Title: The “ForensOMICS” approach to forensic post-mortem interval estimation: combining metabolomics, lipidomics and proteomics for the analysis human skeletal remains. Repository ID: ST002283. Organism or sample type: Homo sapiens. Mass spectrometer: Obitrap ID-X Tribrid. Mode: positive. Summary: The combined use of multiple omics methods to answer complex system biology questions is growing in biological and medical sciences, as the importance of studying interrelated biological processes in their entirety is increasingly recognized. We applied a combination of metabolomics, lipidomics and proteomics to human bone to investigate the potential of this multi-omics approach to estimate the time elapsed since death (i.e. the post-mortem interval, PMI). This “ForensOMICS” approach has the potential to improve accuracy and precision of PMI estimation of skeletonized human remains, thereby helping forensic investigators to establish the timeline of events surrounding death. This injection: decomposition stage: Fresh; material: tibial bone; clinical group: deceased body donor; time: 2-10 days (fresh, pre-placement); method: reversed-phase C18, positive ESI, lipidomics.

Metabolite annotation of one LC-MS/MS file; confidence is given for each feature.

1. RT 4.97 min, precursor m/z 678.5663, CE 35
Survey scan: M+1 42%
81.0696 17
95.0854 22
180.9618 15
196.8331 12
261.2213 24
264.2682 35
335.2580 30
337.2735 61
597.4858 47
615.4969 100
Ion formula C41H76NO6+; adduct and structure open.
Fragment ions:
- 81.0696 = C6H9+
- 95.0854 = C7H11+
- 261.2213 = C18H29O+
- 264.2682 = C18H34N+
- 335.2580 = C21H35O3+
- 337.2735 = C21H37O3+
- 597.4858 = C39H65O4+ (C2H11NO2 lost)
- 615.4969 = C39H67O5+ (C2H9NO lost)

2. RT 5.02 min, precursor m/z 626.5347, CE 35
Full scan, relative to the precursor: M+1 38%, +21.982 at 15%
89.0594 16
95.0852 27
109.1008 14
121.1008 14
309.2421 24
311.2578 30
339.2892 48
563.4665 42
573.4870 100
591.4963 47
Ion formula C37H72NO6+; adduct and structure open.
Fragment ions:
- 95.0852 = C7H11+
- 109.1008 = C8H13+
- 121.1008 = C9H13+
- 309.2421 = C19H33O3+
- 311.2578 = C19H35O3+
- 339.2892 = C21H39O3+
- 563.4665 = C35H63O5+ (C2H9NO lost)
- 573.4870 = C37H65O4+ (2 H2O + NH3 lost)
- 591.4963 = C37H67O5+ (H2O + NH3 lost)

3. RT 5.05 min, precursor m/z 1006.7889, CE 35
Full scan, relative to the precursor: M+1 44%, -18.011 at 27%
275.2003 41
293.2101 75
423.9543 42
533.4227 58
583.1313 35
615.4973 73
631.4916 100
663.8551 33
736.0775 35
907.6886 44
Not annotated.

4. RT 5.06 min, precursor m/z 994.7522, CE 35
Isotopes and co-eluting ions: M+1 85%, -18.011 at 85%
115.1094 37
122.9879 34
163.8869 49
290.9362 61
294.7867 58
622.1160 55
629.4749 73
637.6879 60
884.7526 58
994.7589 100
Unknown.

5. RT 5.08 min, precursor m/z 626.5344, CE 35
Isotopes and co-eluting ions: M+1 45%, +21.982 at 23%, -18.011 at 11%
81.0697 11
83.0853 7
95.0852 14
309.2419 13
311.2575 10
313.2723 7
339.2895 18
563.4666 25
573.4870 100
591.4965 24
Ion formula C37H72NO6+; adduct and structure open.
Fragment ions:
- 81.0697 = C6H9+
- 83.0853 = C6H11+
- 95.0852 = C7H11+
- 309.2419 = C19H33O3+
- 311.2575 = C19H35O3+
- 313.2723 = C19H37O3+
- 339.2895 = C21H39O3+
- 563.4666 = C35H63O5+ (C2H9NO lost)
- 573.4870 = C37H65O4+ (2 H2O + NH3 lost)
- 591.4965 = C37H67O5+ (H2O + NH3 lost)

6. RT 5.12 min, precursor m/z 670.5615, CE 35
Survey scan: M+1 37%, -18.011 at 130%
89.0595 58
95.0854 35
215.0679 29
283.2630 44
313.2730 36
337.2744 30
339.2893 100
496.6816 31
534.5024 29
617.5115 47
Best ion formula, uncertain: C39H76NO7+.
Fragment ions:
- 95.0854 = C7H11+
- 283.2630 = C18H35O2+
- 313.2730 = C19H37O3+
- 337.2744 = C24H35N+•
- 339.2893 = C21H39O3+
- 534.5024 = C38H64N+ (CH12O7 lost)
- 617.5115 = C39H69O5+ (2 H2O + NH3 lost)

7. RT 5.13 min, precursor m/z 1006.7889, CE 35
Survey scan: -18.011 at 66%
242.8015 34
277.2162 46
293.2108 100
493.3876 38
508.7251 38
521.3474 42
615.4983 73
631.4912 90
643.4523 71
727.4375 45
No confident match or formula.

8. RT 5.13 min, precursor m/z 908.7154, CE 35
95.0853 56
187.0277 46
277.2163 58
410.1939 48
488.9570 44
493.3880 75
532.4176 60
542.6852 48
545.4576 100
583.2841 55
Unassigned.

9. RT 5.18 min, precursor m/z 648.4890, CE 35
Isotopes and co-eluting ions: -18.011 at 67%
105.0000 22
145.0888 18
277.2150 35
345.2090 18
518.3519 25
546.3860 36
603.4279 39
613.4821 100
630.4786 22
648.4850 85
No annotation.

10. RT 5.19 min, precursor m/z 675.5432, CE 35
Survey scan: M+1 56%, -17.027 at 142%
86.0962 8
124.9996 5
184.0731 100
C37H76N2O6P+; most likely C37H75N2O6P as [M+H]+. No structure assigned.
Fragment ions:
- 86.0962 = C5H12N+
- 124.9996 = C2H6O4P+
- 184.0731 = C5H15NO4P+

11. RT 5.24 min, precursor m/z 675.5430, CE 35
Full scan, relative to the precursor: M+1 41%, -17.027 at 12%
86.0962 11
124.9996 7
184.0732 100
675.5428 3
C37H76N2O6P+; most likely C37H75N2O6P as [M+H]+. No structure assigned.
Fragment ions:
- 86.0962 = C5H12N+
- 124.9996 = C2H6O4P+
- 184.0732 = C5H15NO4P+
- 675.5428 = C37H76N2O6P+ precursor

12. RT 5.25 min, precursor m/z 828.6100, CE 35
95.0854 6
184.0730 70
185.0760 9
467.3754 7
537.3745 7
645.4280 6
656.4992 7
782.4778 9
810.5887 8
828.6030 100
Unassigned.

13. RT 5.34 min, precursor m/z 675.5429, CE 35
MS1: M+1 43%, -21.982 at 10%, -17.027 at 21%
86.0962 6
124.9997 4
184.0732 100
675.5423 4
C37H76N2O6P+; most likely C37H75N2O6P as [M+H]+. No structure assigned.
Fragment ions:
- 86.0962 = C5H12N+
- 184.0732 = C5H15NO4P+
- 675.5423 = C37H76N2O6P+ precursor

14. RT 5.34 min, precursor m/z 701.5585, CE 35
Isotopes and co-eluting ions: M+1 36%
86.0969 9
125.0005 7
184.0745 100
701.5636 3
Lipid SM 34:2;O2 (C39H77N2O6P, [M+H]+); chains and positions are not fixed.
Fragment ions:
- 86.0969 = C5H12N+
- 125.0005 = C2H6O4P+
- 184.0745 = C12H10NO+
- 701.5636 = C39H78N2O6P+ precursor

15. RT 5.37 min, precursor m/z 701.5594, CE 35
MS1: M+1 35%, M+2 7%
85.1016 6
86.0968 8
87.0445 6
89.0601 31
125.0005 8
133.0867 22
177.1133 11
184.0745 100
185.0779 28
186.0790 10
Lipid SM 34:2;O2 (C39H77N2O6P, [M+H]+); chains and positions are not fixed.
Fragment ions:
- 85.1016 = C6H13+
- 86.0968 = C5H12N+
- 87.0445 = C4H7O2+
- 125.0005 = C2H6O4P+
- 184.0745 = C12H10NO+

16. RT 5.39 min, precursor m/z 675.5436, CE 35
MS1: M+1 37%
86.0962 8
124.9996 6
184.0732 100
C37H76N2O6P+; most likely C37H75N2O6P as [M+H]+. No structure assigned.
Fragment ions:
- 86.0962 = C5H12N+
- 124.9996 = C2H6O4P+
- 184.0732 = C5H15NO4P+

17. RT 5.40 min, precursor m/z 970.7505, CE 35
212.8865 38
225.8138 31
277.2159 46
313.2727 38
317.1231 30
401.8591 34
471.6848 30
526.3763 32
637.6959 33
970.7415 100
No annotation.

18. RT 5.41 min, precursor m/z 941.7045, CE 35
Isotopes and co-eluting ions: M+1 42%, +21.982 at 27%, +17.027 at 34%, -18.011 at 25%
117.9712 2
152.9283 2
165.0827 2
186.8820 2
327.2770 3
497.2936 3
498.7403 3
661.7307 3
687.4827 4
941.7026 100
No confident match or formula.

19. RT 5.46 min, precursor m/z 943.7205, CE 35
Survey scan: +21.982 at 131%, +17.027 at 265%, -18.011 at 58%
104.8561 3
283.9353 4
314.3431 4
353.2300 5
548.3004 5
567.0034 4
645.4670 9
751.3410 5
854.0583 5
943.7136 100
Not annotated.

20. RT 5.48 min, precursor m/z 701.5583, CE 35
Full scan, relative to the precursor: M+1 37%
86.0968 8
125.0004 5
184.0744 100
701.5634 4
Lipid SM 34:2;O2 (C39H77N2O6P, [M+H]+); chains and positions are not fixed.
Fragment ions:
- 86.0968 = C5H12N+
- 125.0004 = C2H6O4P+
- 184.0744 = C12H10NO+
- 701.5634 = C39H78N2O6P+ precursor

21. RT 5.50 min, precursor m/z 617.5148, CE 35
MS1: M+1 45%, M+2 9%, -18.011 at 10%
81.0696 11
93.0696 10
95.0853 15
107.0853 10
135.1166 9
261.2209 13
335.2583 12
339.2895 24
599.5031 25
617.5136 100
Best ion formula, uncertain: C39H69O5+.
Fragment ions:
- 81.0696 = C6H9+
- 93.0696 = C7H9+
- 95.0853 = C7H11+
- 107.0853 = C8H11+
- 135.1166 = C10H15+
- 261.2209 = C18H29O+
- 335.2583 = C21H35O3+
- 339.2895 = C21H39O3+
- 599.5031 = C39H67O4+ (H2O lost)
- 617.5136 = C39H69O5+ precursor

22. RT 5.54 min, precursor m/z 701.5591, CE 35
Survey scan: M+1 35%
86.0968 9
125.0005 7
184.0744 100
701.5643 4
Lipid SM 34:2;O2 (C39H77N2O6P, [M+H]+); chains and positions are not fixed.
Fragment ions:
- 86.0968 = C5H12N+
- 125.0005 = C2H6O4P+
- 184.0744 = C12H10NO+
- 701.5643 = C39H78N2O6P+ precursor

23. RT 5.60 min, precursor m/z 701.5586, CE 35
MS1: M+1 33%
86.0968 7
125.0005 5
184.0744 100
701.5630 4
Lipid SM 34:2;O2 (C39H77N2O6P, [M+H]+); chains and positions are not fixed.
Fragment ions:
- 86.0968 = C5H12N+
- 125.0005 = C2H6O4P+
- 184.0744 = C12H10NO+
- 701.5630 = C39H78N2O6P+ precursor

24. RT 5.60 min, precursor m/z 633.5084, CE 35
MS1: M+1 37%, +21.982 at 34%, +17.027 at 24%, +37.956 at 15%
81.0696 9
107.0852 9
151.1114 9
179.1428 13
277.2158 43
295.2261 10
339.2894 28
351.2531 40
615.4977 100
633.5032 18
Ion formula C39H69O6+; adduct and structure open.
Fragment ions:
- 81.0696 = C6H9+
- 107.0852 = C8H11+
- 151.1114 = C10H15O+
- 179.1428 = C12H19O+
- 277.2158 = C18H29O2+
- 295.2261 = C18H31O3+
- 339.2894 = C21H39O3+
- 351.2531 = C21H35O4+
- 615.4977 = C39H67O5+ (H2O lost)
- 633.5032 = C39H69O6+ precursor

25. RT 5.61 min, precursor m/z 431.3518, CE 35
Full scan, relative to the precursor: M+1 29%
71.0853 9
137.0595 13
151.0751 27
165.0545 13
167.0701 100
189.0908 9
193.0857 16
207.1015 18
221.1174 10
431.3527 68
Ion formula C28H47O3+; adduct and structure open.
Fragment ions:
- 71.0853 = C5H11+
- 137.0595 = C8H9O2+
- 151.0751 = C9H11O2+
- 165.0545 = C9H9O3+
- 167.0701 = C9H11O3+
- 189.0908 = C12H13O2+
- 193.0857 = C11H13O3+
- 207.1015 = C12H15O3+
- 221.1174 = C13H17O3+
- 431.3527 = C28H47O3+ precursor

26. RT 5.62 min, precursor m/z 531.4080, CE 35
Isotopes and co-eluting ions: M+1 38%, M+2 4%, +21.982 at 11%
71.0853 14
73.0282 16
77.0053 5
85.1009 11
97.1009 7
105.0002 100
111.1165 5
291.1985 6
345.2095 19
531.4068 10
Ion formula C30H59O5S+; adduct and structure open. Likely class: Carboxylic acids and derivatives.
Fragment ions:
- 71.0853 = C5H11+
- 73.0282 = C3H5O2+
- 77.0053 = C2H5OS+
- 85.1009 = C6H13+
- 97.1009 = C7H13+
- 105.0002 = C3H5O2S+
- 111.1165 = C8H15+
- 291.1985 = C15H31O3S+
- 345.2095 = C18H33O4S+ (C12H26O lost)
- 531.4068 = C30H59O5S+ precursor

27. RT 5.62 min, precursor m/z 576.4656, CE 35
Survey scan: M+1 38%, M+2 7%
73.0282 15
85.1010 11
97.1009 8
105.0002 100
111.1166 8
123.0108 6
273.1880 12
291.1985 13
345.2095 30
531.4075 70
Ion formula C32H66NO5S+; adduct and structure open.
Fragment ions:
- 73.0282 = C3H5O2+
- 85.1010 = C6H13+
- 97.1009 = C7H13+
- 105.0002 = C3H5O2S+
- 111.1166 = C8H15+
- 123.0108 = C3H7O3S+
- 273.1880 = C15H29O2S+
- 291.1985 = C15H31O3S+
- 531.4075 = C30H59O5S+ (C2H7N lost)

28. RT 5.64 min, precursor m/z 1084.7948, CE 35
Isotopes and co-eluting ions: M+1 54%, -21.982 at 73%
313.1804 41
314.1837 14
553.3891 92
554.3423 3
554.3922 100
No annotation.

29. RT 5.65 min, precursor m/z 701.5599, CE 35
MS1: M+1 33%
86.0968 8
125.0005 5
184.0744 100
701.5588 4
Lipid SM 34:2;O2 (C39H77N2O6P, [M+H]+); chains and positions are not fixed.
Fragment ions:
- 86.0968 = C5H12N+
- 125.0005 = C2H6O4P+
- 184.0744 = C12H10NO+
- 701.5588 = C39H78N2O6P+ precursor

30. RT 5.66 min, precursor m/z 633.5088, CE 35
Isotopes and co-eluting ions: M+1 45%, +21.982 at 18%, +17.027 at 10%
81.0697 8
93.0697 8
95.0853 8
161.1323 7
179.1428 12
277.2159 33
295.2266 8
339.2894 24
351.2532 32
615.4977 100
Ion formula C39H69O6+; adduct and structure open.
Fragment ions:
- 81.0697 = C6H9+
- 93.0697 = C7H9+
- 95.0853 = C7H11+
- 161.1323 = C12H17+
- 179.1428 = C12H19O+
- 277.2159 = C18H29O2+
- 295.2266 = C18H31O3+
- 339.2894 = C21H39O3+
- 351.2532 = C21H35O4+
- 615.4977 = C39H67O5+ (H2O lost)
